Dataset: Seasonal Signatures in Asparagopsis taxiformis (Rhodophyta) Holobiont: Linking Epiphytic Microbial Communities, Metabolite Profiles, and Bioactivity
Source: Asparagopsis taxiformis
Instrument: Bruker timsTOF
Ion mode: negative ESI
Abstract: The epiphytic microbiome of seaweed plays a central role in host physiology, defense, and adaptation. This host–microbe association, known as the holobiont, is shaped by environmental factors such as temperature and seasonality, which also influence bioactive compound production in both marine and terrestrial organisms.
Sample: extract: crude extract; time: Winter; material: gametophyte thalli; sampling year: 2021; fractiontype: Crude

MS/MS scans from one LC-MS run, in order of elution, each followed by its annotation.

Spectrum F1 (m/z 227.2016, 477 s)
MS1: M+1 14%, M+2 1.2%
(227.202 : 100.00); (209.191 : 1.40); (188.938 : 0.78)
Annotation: Likely formula C14H28O2 ([M-H]-, ion C14H27O2-). Likely class: Fatty Acyls.
Peak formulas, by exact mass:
- m/z 209.191 C14H25O-
- m/z 227.202 C14H27O2- (precursor)

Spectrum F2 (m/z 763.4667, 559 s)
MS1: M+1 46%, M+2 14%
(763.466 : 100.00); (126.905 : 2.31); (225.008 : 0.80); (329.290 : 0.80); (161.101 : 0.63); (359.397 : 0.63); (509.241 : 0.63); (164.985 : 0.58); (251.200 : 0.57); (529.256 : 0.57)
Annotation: SQDG 30:1, C39H72O12S, [M-H]-; sulfoquinovosyldiacylglycerol by its class-specific fragments.
Peak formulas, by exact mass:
- m/z 161.101 C8H17OS-
- m/z 225.008 C6H9O7S-
- m/z 763.466 C39H71O12S- (precursor)

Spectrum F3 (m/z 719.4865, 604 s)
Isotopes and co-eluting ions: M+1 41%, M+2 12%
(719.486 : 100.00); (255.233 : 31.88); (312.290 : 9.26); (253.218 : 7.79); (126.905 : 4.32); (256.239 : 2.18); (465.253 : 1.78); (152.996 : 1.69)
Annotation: Fragments are those of a phosphatidylglycerol (or its isomer BMP). Mass fits PG 16:0_16:1, C38H73O10P, as [M-H]-.
Peak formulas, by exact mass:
- m/z 152.996 C3H6O5P-
- m/z 253.218 C16H29O2-
- m/z 255.233 C16H31O2-
- m/z 719.486 C38H72O10P- (precursor)

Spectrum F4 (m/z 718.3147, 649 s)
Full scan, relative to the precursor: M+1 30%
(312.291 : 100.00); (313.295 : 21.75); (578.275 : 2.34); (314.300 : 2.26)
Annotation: Formula only (level 4): C37H43F2N7O6, [M-H]-.
